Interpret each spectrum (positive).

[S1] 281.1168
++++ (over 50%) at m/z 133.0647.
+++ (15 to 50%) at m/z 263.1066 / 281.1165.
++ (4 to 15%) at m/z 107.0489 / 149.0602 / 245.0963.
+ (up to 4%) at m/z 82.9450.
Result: Composition C18H17O3+; not identified further. (p = 0.98). It comes off at 4.1 min.
Ranked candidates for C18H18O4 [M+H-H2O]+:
  30% Enterolactone, O=C1OCC(Cc2cccc(O)c2)C1Cc1cccc(O)c1
  70% not listed
Peak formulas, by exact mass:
  107.0489 = C7H7O+
  133.0647 = C9H9O+
  149.0602 = C9H9O2+
  245.0963 = C18H13O+ (loss of 2 H2O)
  263.1066 = C18H15O2+ (loss of H2O)
  281.1165 = precursor

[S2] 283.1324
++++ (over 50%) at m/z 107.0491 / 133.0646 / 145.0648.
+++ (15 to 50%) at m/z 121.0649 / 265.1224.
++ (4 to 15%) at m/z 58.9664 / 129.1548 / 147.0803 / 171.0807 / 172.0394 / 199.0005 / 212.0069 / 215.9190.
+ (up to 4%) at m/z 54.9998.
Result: Composition C18H19O3+; not identified further. (p = 1.00). It comes off at 3.8 min.
Peak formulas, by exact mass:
  107.0491 = C7H7O+
  121.0649 = C8H9O+
  133.0646 = C9H9O+
  145.0648 = C10H9O+
  147.0803 = C10H11O+
  171.0807 = C12H11O+
  265.1224 = C18H17O2+ (loss of H2O)

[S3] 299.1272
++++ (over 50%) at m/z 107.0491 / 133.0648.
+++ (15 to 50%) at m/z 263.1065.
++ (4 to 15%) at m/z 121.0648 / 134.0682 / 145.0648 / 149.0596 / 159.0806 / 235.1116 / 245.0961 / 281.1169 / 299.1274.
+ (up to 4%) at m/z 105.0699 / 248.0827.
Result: Enterolactone, C18H18O4, [M+H]+, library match (level 2). SMILES c1(CC2C(=O)OCC2Cc2cccc(O)c2)cccc(O)c1 A positional isomer or stereoisomer could give the same spectrum. Compound class: Lignans, neolignans and related compounds / Furanoid lignans. It comes off at 4.2 min.
Peak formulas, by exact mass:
  105.0699 = C8H9+
  107.0491 = C7H7O+
  121.0648 = C8H9O+
  133.0648 = C9H9O+
  145.0648 = C10H9O+
  149.0596 = C9H9O2+
  159.0806 = C11H11O+
  235.1116 = C17H15O+ (loss of CH2O2 + H2O)
  245.0961 = C18H13O+ (loss of 3 H2O)
  263.1065 = C18H15O2+ (loss of 2 H2O)
  281.1169 = C18H17O3+ (loss of H2O)
  299.1274 = precursor

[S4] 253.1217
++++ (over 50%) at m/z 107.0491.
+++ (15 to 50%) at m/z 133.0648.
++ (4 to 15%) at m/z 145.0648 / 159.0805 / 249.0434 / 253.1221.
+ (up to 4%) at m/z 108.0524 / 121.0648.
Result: Composition C17H17O2+; not identified further. (p = 1.00). It comes off at 4.2 min.
Ranked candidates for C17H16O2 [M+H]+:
  5% 2,2'-spirobi[1,3-dihydroindene]-5,5'-diol, Oc1ccc2c(c1)CC1(C2)Cc2ccc(O)cc2C1
  4% 1,5-bis(4-hydroxyphenyl)-1,4-pentadiene, Oc1ccc(C=CCC=Cc2ccc(O)cc2)cc1
  3% Oc1ccc(CC2CC=Cc3cc(O)ccc32)cc1
  88% not listed
Peak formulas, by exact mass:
  107.0491 = C7H7O+
  133.0648 = C9H9O+
  145.0648 = C10H9O+
  159.0805 = C11H11O+ (loss of C6H6O)
  253.1221 = precursor

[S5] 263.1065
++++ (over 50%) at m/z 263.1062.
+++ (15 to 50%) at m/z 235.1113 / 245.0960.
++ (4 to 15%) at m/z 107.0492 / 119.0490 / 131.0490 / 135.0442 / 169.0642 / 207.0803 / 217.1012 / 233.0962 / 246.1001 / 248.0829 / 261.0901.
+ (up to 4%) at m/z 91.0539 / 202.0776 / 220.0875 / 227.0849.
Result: Composition C18H15O2+; not identified further. (p = 1.00). It comes off at 4.2 min.
Peak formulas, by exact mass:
  107.0492 = C7H7O+
  119.0490 = C8H7O+
  131.0490 = C9H7O+
  135.0442 = C8H7O2+
  169.0642 = C12H9O+ (loss of C6H6O)
  207.0803 = C15H11O+ (loss of C3H4O)
  217.1012 = C17H13+ (loss of CH2O2)
  233.0962 = C17H13O+ (loss of CH2O)
  235.1113 = C17H15O+ (loss of CO)
  245.0960 = C18H13O+ (loss of H2O)
  248.0829 = C17H12O2+•
  263.1062 = precursor

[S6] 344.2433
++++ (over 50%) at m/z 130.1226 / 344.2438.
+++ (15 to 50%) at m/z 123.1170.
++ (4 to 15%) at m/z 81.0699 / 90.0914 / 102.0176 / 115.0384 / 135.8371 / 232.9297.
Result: Ion C18H34NO5+, likely [M+H]+ of C18H33NO5; structure open. (p = 0.92). It comes off at 3.0 min.
Peak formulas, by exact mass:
  81.0699 = C6H9+
  90.0914 = C4H12NO+
  102.0176 = C3H4NO3+
  115.0384 = C5H7O3+
  123.1170 = C9H15+
  130.1226 = C7H16NO+
  344.2438 = precursor

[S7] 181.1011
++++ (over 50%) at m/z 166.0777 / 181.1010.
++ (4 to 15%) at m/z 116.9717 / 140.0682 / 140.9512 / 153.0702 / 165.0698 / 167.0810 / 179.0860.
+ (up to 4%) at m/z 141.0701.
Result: Composition C14H13+; not identified further. (p = 0.97). It comes off at 3.4 min.
Peak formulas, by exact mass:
  153.0702 = C12H9+ (loss of C2H4)
  165.0698 = C13H9+ (loss of CH4)
  166.0777 = C13H10+•
  181.1010 = precursor

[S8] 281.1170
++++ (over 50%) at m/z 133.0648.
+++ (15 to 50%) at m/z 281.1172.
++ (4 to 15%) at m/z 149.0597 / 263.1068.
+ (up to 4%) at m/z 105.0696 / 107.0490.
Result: Composition C18H17O3+; not identified further. Likely class: Furanoid lignans. (p = 0.98). It comes off at 3.6 min.
Peak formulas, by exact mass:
  133.0648 = C9H9O+
  149.0597 = C9H9O2+
  263.1068 = C18H15O2+ (loss of H2O)
  281.1172 = precursor

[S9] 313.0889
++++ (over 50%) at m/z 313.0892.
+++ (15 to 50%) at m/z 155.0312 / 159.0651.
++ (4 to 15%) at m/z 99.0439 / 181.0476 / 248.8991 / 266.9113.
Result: Ion C12H18NaO8+, likely [M+Na]+ of C12H18O8; structure open. (p = 0.98). It comes off at 3.5 min.
Ranked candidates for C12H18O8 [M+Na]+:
  17% COC(=O)CCC(=O)OCCOC(=O)CCC(=O)OC
  11% 2-(2-acetyloxypropanoyloxy)ethyl 2-acetyloxypropanoate, CC(=O)OC(C)C(=O)OCCOC(=O)C(C)OC(C)=O
  10% 2,3-diacetyloxypropyl 2-acetyloxypropanoate, CC(=O)OCC(COC(=O)C(C)OC(C)=O)OC(C)=O
  9% 2-(3-acetyloxypropanoyloxy)ethyl 3-acetyloxypropanoate, CC(=O)OCCC(=O)OCCOC(=O)CCOC(C)=O
  53% not listed
Peak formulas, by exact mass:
  99.0439 = C5H7O2+
  155.0312 = C5H8NaO4+
  159.0651 = C7H11O4+
  181.0476 = C7H10NaO4+
  313.0892 = precursor

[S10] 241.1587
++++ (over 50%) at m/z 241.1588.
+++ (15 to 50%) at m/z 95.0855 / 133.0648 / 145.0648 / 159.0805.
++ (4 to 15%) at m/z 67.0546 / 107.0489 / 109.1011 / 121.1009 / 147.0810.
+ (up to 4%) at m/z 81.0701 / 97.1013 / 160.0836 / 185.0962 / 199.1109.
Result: Composition C17H21O+; not identified further. (p = 1.00). It comes off at 4.2 min.
Ranked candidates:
  10% Oc1ccc2c(c1)CCC1C2CCC2C(O)CCC21 as [M+H-H2O]+
  5% Oc1ccc2c(c1)C=CC1C2CCC2CCCC21 as [M+H]+
  85% not listed
Peak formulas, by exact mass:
  67.0546 = C5H7+
  81.0701 = C6H9+
  95.0855 = C7H11+
  97.1013 = C7H13+
  107.0489 = C7H7O+
  109.1011 = C8H13+
  121.1009 = C9H13+
  133.0648 = C9H9O+
  145.0648 = C10H9O+ (loss of C7H12)
  147.0810 = C10H11O+ (loss of C7H10)
  159.0805 = C11H11O+ (loss of C6H10)
  185.0962 = C13H13O+ (loss of C4H8)
  199.1109 = C14H15O+ (loss of C3H6)
  241.1588 = precursor

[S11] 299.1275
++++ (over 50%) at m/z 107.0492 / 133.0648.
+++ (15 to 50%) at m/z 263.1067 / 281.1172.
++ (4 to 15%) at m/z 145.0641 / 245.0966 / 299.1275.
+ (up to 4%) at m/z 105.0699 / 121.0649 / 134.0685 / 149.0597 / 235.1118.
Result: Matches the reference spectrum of Enterolactone. Formula C18H18O4, ion [M+H]+, structure O=C1OCC(Cc2cccc(O)c2)C1Cc1cccc(O)c1. Compound class: Lignans, neolignans and related compounds > Furanoid lignans. It comes off at 3.6 min.
Peak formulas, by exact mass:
  105.0699 = C8H9+
  107.0492 = C7H7O+
  121.0649 = C8H9O+
  133.0648 = C9H9O+
  145.0641 = C10H9O+
  149.0597 = C9H9O2+
  235.1118 = C17H15O+ (loss of CH2O2 + H2O)
  245.0966 = C18H13O+ (loss of 3 H2O)
  263.1067 = C18H15O2+ (loss of 2 H2O)
  281.1172 = C18H17O3+ (loss of H2O)
  299.1275 = precursor

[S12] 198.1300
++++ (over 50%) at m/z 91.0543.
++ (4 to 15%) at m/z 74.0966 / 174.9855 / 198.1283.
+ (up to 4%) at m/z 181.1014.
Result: Composition C14H16N+; not identified further. (p = 0.92). It comes off at 2.7 min.
Peak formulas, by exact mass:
  91.0543 = C7H7+
  198.1283 = precursor

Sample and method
Mass spectrometer: Q Exactive
Study design: Reference standards of bile acids and related lipids were analysed by LC-MS/MS to build a spectral library. Runs are individual standards, standard mixes, blanks and washes, so no biological comparison is designed.
Preparation in this study: Bile acid standards analysed by reverse-phase C18 UHPLC on a Thermo Q Exactive in positive electrospray mode with MS/MS; sulfadimethoxine internal standard.
Run type: standard
Method: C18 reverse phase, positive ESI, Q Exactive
Project: ONR Primary Bile acids
